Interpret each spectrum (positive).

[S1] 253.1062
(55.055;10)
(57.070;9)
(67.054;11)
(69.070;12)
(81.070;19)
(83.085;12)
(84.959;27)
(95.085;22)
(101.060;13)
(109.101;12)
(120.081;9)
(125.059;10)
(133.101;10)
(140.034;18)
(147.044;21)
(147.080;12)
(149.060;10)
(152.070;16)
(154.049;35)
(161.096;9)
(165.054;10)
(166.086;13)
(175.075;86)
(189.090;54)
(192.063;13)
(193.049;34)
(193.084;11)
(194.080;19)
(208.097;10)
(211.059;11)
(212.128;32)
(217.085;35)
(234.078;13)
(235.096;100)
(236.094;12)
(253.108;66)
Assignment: C13H17O5+; most likely C13H16O5 as [M+H]+. No structure assigned. Estimated probability 0.91. It comes off at 61 s.
Fragment ions: 55.055 C4H7+; 57.070 C4H9+; 67.054 C5H7+; 69.070 C5H9+; 81.070 C6H9+; 83.085 C6H11+; 95.085 C7H11+; 101.060 C5H9O2+; 109.101 C8H13+; 125.059 C7H9O2+; 133.101 C10H13+; 147.044 C9H7O2+; 147.080 C10H11O+; 149.060 C9H9O2+; 161.096 C11H13O+ (loss of C2H4O4); 165.054 C9H9O3+ (loss of C4H8O2); 175.075 C11H11O2+ (loss of C2H6O3); 189.090 C12H13O2+ (loss of CH2O2 + H2O); 193.049 C10H9O4+ (loss of C3H8O); 211.059 C10H11O5+ (loss of C3H6); 217.085 C13H13O3+ (loss of 2 H2O); 235.096 C13H15O4+ (loss of H2O); 253.108 C13H17O5+ precursor

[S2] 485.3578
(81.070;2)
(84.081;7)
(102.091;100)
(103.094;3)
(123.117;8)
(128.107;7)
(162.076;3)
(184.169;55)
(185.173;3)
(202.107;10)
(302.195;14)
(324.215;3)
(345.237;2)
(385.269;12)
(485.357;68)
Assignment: C26H49N2O6+; most likely C26H48N2O6 as [M+H]+. No structure assigned. Class: Piperidines. Estimated probability 0.98. It comes off at 62 s.
Fragment ions: 84.081 C5H10N+; 102.091 C5H12NO+; 123.117 C9H15+; 128.107 C7H14NO+; 184.169 C11H22NO+; 202.107 C9H16NO4+; 302.195 C15H28NO5+; 385.269 C20H37N2O5+; 485.357 C26H49N2O6+ precursor
Structure candidates for C26H48N2O6 [M+H]+, most likely first: 0.49 CC1(C)CC(OC(=O)CCC(=O)OC2CC(C)(C)N(CCO)C(C)(C)C2)CC(C)(C)N1CCO; 0.05 CCON1C(C)(C)CC(OC(=O)CCC(=O)OC2CC(C)(C)N(OCC)C(C)(C)C2)CC1(C)C; 0.46 none of these

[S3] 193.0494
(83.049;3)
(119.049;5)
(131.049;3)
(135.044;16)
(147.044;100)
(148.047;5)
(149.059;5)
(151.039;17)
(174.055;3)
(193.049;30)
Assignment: C10H9O4+; most likely C10H8O4 as [M+H]+. No structure assigned. Estimated probability 0.86. It comes off at 66 s.
Fragment ions: 119.049 C8H7O+ (loss of C2H2O3); 135.044 C8H7O2+ (loss of C2H2O2); 147.044 C9H7O2+ (loss of CH2O2); 149.059 C9H9O2+ (loss of CO2); 151.039 C8H7O3+ (loss of C2H2O); 193.049 C10H9O4+ precursor

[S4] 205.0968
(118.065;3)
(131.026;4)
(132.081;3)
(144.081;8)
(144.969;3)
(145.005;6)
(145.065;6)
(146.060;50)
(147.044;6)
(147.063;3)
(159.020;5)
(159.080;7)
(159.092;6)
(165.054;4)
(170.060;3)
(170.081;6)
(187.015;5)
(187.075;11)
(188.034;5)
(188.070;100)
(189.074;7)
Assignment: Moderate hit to Tryptophan, NC(Cc1c[nH]c2ccccc12)C(=O)O; C11H12N2O2 as [M+H]+. The formula is firmer than the structure. Ambiguous: O=C(O)CNCc1c[nH]c2ccccc12 fits too. Class: Indoles and derivatives. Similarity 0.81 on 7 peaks. It comes off at 68 s.
Fragment ions: 118.065 C8H8N+ (loss of C3H5NO2); 132.081 C9H10N+ (loss of C2H3NO2); 144.081 C10H10N+ (loss of CH3NO2); 146.060 C9H8NO+ (loss of C2H5NO); 159.092 C10H11N2+ (loss of CH2O2); 170.060 C11H8NO+ (loss of H2O + NH3); 188.070 C11H10NO2+ (loss of NH3)

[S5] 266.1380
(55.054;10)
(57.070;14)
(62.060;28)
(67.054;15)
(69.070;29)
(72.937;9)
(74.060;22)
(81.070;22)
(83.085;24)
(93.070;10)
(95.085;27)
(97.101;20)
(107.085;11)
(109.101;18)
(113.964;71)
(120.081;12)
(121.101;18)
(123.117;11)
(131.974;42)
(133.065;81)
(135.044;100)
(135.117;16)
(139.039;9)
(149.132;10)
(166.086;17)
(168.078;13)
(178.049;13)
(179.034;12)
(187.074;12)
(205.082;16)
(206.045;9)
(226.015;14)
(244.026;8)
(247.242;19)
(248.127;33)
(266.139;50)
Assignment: Composition C14H20NO4+; not identified further. Estimated probability 0.96. It comes off at 69 s.
Fragment ions: 55.054 C4H7+; 57.070 C4H9+; 62.060 C2H8NO+; 67.054 C5H7+; 69.070 C5H9+; 74.060 C3H8NO+; 81.070 C6H9+; 83.085 C6H11+; 93.070 C7H9+; 95.085 C7H11+; 97.101 C7H13+; 107.085 C8H11+; 109.101 C8H13+; 120.081 C8H10N+; 123.117 C9H15+; 133.065 C9H9O+; 135.044 C8H7O2+; 135.117 C10H15+; 139.039 C7H7O3+; 149.132 C11H17+; 166.086 C9H12NO2+; 168.078 C9H12O3+•; 178.049 C9H8NO3+ (loss of C5H12O); 179.034 C9H7O4+ (loss of C5H13N); 187.074 C12H11O2+ (loss of C2H9NO2); 248.127 C14H18NO3+ (loss of H2O); 266.139 C14H20NO4+ precursor

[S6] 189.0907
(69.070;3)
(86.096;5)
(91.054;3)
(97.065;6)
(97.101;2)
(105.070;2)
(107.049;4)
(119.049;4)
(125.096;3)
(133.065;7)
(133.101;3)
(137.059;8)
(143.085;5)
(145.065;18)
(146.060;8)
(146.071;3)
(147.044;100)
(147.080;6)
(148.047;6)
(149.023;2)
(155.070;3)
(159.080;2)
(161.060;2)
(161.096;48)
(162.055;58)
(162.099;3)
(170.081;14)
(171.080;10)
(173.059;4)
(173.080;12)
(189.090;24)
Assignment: Composition C12H13O2+; not identified further. Estimated probability 1.00. It comes off at 71 s.
Fragment ions: 97.065 C6H9O+ (loss of C6H4O); 107.049 C7H7O+ (loss of C5H6O); 133.065 C9H9O+ (loss of C3H4O); 137.059 C8H9O2+ (loss of C4H4); 143.085 C11H11+ (loss of CH2O2); 145.065 C10H9O+ (loss of C2H4O); 147.044 C9H7O2+ (loss of C3H6); 147.080 C10H11O+ (loss of C2H2O); 161.096 C11H13O+ (loss of CO); 171.080 C12H11O+ (loss of H2O); 173.059 C11H9O2+ (loss of CH4); 189.090 C12H13O2+ precursor

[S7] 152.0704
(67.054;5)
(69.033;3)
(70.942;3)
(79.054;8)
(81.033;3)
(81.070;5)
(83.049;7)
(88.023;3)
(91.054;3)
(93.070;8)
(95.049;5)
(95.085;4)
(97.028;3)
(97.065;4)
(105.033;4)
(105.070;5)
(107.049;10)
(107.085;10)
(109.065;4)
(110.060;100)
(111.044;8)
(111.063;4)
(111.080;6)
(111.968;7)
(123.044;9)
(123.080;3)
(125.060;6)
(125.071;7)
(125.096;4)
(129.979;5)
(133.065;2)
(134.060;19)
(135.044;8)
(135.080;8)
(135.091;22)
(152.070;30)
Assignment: Composition C8H10NO2+; not identified further. Estimated probability 1.00. It comes off at 73 s.
Fragment ions: 67.054 C5H7+ (loss of C3H3NO2); 79.054 C6H7+ (loss of C2H3NO2); 81.070 C6H9+ (loss of C2HNO2); 83.049 C5H7O+ (loss of C3H3NO); 93.070 C7H9+ (loss of CHNO2); 95.049 C6H7O+ (loss of C2H3NO); 107.049 C7H7O+ (loss of CH3NO); 109.065 C7H9O+ (loss of HNCO); 110.060 C6H8NO+ (loss of C2H2O); 111.044 C6H7O2+ (loss of C2H3N); 123.044 C7H7O2+ (loss of CH3N); 125.060 C7H9O2+ (loss of HCN); 134.060 C8H8NO+ (loss of H2O); 135.044 C8H7O2+ (loss of NH3); 152.070 C8H10NO2+ precursor

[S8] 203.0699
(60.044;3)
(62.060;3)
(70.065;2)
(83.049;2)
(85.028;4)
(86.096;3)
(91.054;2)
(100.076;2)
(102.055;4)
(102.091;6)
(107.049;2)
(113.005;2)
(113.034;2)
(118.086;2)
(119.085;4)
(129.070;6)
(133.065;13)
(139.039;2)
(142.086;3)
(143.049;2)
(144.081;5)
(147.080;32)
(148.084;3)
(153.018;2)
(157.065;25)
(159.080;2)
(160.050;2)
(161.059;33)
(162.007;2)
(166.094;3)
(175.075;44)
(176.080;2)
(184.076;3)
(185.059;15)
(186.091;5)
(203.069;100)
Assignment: Composition C12H11O3+; not identified further. Estimated probability 1.00. It comes off at 75 s.
Fragment ions: 83.049 C5H7O+; 85.028 C4H5O2+; 91.054 C7H7+; 107.049 C7H7O+ (loss of C5H4O2); 119.085 C9H11+ (loss of C3O3); 129.070 C10H9+ (loss of C2H2O3); 133.065 C9H9O+ (loss of C3H2O2); 139.039 C7H7O3+ (loss of C5H4); 143.049 C10H7O+ (loss of C2H4O2); 147.080 C10H11O+ (loss of C2O2); 157.065 C11H9O+ (loss of CH2O2); 159.080 C11H11O+ (loss of CO2); 161.059 C10H9O2+ (loss of C2H2O); 175.075 C11H11O2+ (loss of CO); 185.059 C12H9O2+ (loss of H2O); 203.069 C12H11O3+ precursor

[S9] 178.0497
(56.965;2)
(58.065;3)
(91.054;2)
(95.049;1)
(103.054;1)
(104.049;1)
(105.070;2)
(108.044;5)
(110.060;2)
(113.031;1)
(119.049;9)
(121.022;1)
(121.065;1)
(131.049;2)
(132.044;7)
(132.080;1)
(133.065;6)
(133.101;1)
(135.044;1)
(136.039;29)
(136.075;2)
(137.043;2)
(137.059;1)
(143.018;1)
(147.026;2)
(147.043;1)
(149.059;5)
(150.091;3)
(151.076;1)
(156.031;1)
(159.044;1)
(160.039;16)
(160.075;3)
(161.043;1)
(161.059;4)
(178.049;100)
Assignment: C9H8NO3+; most likely C9H7NO3 as [M+H]+. No structure assigned. Estimated probability 0.91. It comes off at 79 s.
Fragment ions: 91.054 C7H7+ (loss of C2HNO3); 95.049 C6H7O+ (loss of C3HNO2); 103.054 C8H7+ (loss of CHNO3); 108.044 C6H6NO+ (loss of C3H2O2); 119.049 C8H7O+ (loss of CHNO2); 132.044 C8H6NO+ (loss of CH2O2); 135.044 C8H7O2+ (loss of HNCO); 136.039 C7H6NO2+ (loss of C2H2O); 160.039 C9H6NO2+ (loss of H2O); 178.049 C9H8NO3+ precursor
Structure candidates for C9H7NO3 [M+H]+, most likely first: 0.12 4,6-dihydroxy-1H-quinolin-2-one, O=c1cc(O)c2cc(O)ccc2[nH]1; 0.88 none of these

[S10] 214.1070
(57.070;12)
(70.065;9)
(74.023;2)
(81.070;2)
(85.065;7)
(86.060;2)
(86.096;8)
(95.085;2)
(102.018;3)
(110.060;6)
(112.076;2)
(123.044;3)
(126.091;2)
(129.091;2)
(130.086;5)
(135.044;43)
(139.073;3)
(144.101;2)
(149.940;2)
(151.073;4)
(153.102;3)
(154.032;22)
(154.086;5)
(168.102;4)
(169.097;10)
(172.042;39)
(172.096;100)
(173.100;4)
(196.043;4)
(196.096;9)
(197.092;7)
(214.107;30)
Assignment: Composition C10H16NO4+; not identified further. Estimated probability 1.00. It comes off at 80 s.
Fragment ions: 57.070 C4H9+; 70.065 C4H8N+; 85.065 C5H9O+; 86.096 C5H12N+; 110.060 C6H8NO+; 130.086 C6H12NO2+ (loss of C4H4O2); 135.044 C8H7O2+ (loss of C2H9NO2); 154.086 C8H12NO2+ (loss of C2H4O2); 168.102 C9H14NO2+ (loss of CH2O2); 172.096 C8H14NO3+ (loss of C2H2O); 196.096 C10H14NO3+ (loss of H2O); 214.107 C10H16NO4+ precursor

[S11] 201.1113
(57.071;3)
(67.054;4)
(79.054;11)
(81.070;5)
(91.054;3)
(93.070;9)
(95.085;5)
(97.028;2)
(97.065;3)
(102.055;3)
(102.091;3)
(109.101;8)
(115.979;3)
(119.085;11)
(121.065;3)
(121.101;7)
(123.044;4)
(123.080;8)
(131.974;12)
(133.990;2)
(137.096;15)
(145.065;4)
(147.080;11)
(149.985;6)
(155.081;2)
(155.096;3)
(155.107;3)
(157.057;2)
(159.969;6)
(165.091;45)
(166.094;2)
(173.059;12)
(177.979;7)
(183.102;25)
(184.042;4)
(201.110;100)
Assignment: Composition C10H17O4+; not identified further. Estimated probability 1.00. It comes off at 82 s.
Fragment ions: 57.071 C4H9+; 67.054 C5H7+; 79.054 C6H7+; 81.070 C6H9+; 91.054 C7H7+; 93.070 C7H9+; 95.085 C7H11+; 97.028 C5H5O2+; 97.065 C6H9O+; 109.101 C8H13+ (loss of C2H4O4); 119.085 C9H11+ (loss of CH6O4); 121.065 C8H9O+ (loss of C2H8O3); 123.044 C7H7O2+ (loss of C3H10O2); 123.080 C8H11O+ (loss of C2H6O3); 137.096 C9H13O+ (loss of CH2O2 + H2O); 147.080 C10H11O+ (loss of 3 H2O); 155.107 C9H15O2+ (loss of CH2O2); 165.091 C10H13O2+ (loss of 2 H2O); 183.102 C10H15O3+ (loss of H2O); 201.110 C10H17O4+ precursor

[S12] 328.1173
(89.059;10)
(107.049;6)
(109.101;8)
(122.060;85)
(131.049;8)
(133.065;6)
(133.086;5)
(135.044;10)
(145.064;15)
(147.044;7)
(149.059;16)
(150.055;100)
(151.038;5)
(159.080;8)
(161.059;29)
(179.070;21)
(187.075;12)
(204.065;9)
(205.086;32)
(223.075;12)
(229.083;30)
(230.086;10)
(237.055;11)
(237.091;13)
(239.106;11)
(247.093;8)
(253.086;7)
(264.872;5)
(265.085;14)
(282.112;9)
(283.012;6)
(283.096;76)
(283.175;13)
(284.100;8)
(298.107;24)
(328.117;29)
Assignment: C18H18NO5+; most likely C18H17NO5 as [M+H]+. No structure assigned. Estimated probability 0.92. It comes off at 85 s.
Fragment ions: 107.049 C7H7O+; 109.101 C8H13+; 122.060 C7H8NO+; 131.049 C9H7O+; 133.065 C9H9O+; 135.044 C8H7O2+; 145.064 C10H9O+; 147.044 C9H7O2+; 149.059 C9H9O2+; 150.055 C8H8NO2+; 151.038 C8H7O3+; 159.080 C11H11O+; 161.059 C10H9O2+; 179.070 C10H11O3+; 187.075 C12H11O2+; 204.065 C11H10NO3+; 205.086 C12H13O3+; 223.075 C15H11O2+; 237.055 C15H9O3+ (loss of C3H9NO2); 237.091 C16H13O2+ (loss of C2H5NO3); 239.106 C16H15O2+ (loss of C2H3NO3); 253.086 C16H13O3+ (loss of C2H5NO2); 265.085 C17H13O3+ (loss of CH5NO2); 282.112 C17H16NO3+ (loss of CH2O2); 283.096 C17H15O4+ (loss of CH3NO); 298.107 C17H16NO4+ (loss of CH2O); 328.117 C18H18NO5+ precursor

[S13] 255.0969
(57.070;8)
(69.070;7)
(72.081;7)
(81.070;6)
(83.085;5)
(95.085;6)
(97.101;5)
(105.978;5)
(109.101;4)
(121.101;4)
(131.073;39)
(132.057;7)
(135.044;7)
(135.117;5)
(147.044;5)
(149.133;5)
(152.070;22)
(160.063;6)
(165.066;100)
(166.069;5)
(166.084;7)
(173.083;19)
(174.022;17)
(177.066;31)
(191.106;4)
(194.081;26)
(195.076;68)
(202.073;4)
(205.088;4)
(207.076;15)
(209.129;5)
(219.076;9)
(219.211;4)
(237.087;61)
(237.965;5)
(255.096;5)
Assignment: Composition C11H15N2O5+; not identified further. Class: Benzene and substituted derivatives. Estimated probability 1.00. It comes off at 87 s.
Fragment ions: 57.070 C4H9+; 69.070 C5H9+; 72.081 C4H10N+; 81.070 C6H9+; 83.085 C6H11+; 95.085 C7H11+; 97.101 C7H13+; 105.978 CNO5+; 109.101 C8H13+; 131.073 C9H9N+•; 135.044 C8H7O2+; 135.117 C10H15+; 147.044 C9H7O2+; 152.070 C8H10NO2+; 165.066 C8H9N2O2+ (loss of C3H6O3); 177.066 C9H9N2O2+ (loss of C2H6O3); 194.081 C10H12NO3+ (loss of CH3NO2); 195.076 C9H11N2O3+ (loss of C2H4O2); 207.076 C10H11N2O3+ (loss of CH4O2); 219.076 C11H11N2O3+ (loss of 2 H2O); 237.087 C11H13N2O4+ (loss of H2O); 255.096 C11H15N2O5+ precursor

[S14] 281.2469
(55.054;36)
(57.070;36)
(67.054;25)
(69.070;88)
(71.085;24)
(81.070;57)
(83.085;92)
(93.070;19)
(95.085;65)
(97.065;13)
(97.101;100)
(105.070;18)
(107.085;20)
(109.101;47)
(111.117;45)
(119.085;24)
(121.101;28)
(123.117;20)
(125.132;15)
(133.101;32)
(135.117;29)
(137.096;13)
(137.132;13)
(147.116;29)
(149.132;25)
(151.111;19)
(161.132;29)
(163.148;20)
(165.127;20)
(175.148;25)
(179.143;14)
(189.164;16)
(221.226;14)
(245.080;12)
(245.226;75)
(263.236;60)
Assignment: Composition C18H33O2+; not identified further. Class: Fatty Acyls. Estimated probability 1.00. It comes off at 88 s.
Fragment ions: 55.054 C4H7+; 57.070 C4H9+; 67.054 C5H7+; 69.070 C5H9+; 71.085 C5H11+; 81.070 C6H9+; 83.085 C6H11+; 93.070 C7H9+; 95.085 C7H11+; 97.065 C6H9O+; 97.101 C7H13+; 105.070 C8H9+; 107.085 C8H11+; 109.101 C8H13+; 111.117 C8H15+; 119.085 C9H11+; 123.117 C9H15+; 125.132 C9H17+; 133.101 C10H13+; 135.117 C10H15+; 137.096 C9H13O+; 137.132 C10H17+; 147.116 C11H15+; 149.132 C11H17+; 151.111 C10H15O+; 163.148 C12H19+; 165.127 C11H17O+; 179.143 C12H19O+; 221.226 C16H29+ (loss of C2H4O2); 245.226 C18H29+ (loss of 2 H2O); 263.236 C18H31O+ (loss of H2O)

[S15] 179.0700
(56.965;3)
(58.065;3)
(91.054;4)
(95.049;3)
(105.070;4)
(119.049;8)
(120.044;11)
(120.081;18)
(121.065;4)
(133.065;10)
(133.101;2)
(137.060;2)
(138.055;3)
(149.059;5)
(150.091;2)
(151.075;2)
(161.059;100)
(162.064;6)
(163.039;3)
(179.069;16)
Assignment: Formula C10H10O3 ([M+H]+), rings plus double bonds: 6. No structure assigned. It comes off at 91 s.
Fragment ions: 91.054 C7H7+ (loss of C3H4O3); 105.070 C8H9+ (loss of C2H2O3); 119.049 C8H7O+ (loss of C2H4O2); 121.065 C8H9O+ (loss of C2H2O2); 133.065 C9H9O+ (loss of CH2O2); 149.059 C9H9O2+ (loss of CH2O); 161.059 C10H9O2+ (loss of H2O); 179.069 C10H11O3+ precursor

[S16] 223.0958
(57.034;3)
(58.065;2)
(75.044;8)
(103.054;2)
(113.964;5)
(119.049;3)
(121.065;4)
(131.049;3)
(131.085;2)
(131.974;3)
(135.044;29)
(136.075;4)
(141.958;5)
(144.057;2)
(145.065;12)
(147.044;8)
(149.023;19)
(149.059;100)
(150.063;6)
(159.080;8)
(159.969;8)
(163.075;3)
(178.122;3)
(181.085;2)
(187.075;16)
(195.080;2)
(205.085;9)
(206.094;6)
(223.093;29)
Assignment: C12H15O4+; most likely C12H14O4 as [M+H]+. No structure assigned. Estimated probability 0.86. It comes off at 93 s.
Fragment ions: 75.044 C3H7O2+; 135.044 C8H7O2+ (loss of C4H8O2); 145.065 C10H9O+ (loss of C2H6O3); 147.044 C9H7O2+ (loss of C3H8O2); 149.023 C8H5O3+ (loss of C4H10O); 149.059 C9H9O2+ (loss of C3H6O2); 159.080 C11H11O+ (loss of CH2O2 + H2O); 187.075 C12H11O2+ (loss of 2 H2O); 205.085 C12H13O3+ (loss of H2O)

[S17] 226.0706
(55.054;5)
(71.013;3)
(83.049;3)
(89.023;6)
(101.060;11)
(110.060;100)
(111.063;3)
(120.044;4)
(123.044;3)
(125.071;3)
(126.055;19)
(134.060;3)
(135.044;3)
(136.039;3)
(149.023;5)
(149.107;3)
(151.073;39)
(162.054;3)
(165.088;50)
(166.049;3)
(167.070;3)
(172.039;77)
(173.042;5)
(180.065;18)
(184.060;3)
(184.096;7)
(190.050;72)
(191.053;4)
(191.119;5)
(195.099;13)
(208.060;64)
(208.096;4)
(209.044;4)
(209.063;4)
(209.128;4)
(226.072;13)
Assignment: C10H12NO5+; most likely C10H11NO5 as [M+H]+. No structure assigned. Estimated probability 0.99. It comes off at 93 s.
Fragment ions: 55.054 C4H7+; 89.023 C3H5O3+; 101.060 C5H9O2+; 110.060 C6H8NO+; 120.044 C7H6NO+; 126.055 C6H8NO2+; 149.023 C8H5O3+ (loss of C2H7NO2); 172.039 C10H6NO2+ (loss of 3 H2O); 180.065 C9H10NO3+ (loss of CH2O2); 190.050 C10H8NO3+ (loss of 2 H2O); 208.060 C10H10NO4+ (loss of H2O); 226.072 C10H12NO5+ precursor
Structure candidates for C10H11NO5 [M+H]+, most likely first: 0.07 O=C(O)CC(O)C(=O)Nc1ccccc1O (in silico); 0.03 O=C(CC(O)C(=O)O)Nc1ccccc1O (in silico); 0.90 none of these

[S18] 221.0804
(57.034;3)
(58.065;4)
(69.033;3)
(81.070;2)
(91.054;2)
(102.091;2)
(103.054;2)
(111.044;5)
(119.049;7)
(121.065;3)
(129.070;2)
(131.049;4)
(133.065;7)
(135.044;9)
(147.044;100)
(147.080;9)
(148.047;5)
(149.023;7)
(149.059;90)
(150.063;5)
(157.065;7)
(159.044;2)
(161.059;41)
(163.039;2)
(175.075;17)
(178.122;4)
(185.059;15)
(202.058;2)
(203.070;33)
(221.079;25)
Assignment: Composition C12H13O4+; not identified further. Estimated probability 1.00. It comes off at 98 s.
Fragment ions: 111.044 C6H7O2+; 119.049 C8H7O+; 133.065 C9H9O+ (loss of C3H4O3); 135.044 C8H7O2+ (loss of C4H6O2); 147.044 C9H7O2+ (loss of C3H6O2); 147.080 C10H11O+ (loss of C2H2O3); 149.023 C8H5O3+ (loss of C4H8O); 149.059 C9H9O2+ (loss of C3H4O2); 157.065 C11H9O+ (loss of CH2O2 + H2O); 161.059 C10H9O2+ (loss of C2H4O2); 175.075 C11H11O2+ (loss of CH2O2); 185.059 C12H9O2+ (loss of 2 H2O); 203.070 C12H11O3+ (loss of H2O); 221.079 C12H13O4+ precursor

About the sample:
Organism: Alternaria
MS platform: Q Exactive
Sample: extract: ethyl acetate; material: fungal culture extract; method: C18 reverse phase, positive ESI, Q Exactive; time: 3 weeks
Project: Chemical and Genetic Fungal Diversity
Keywords: LCMS, ALTERNARIA
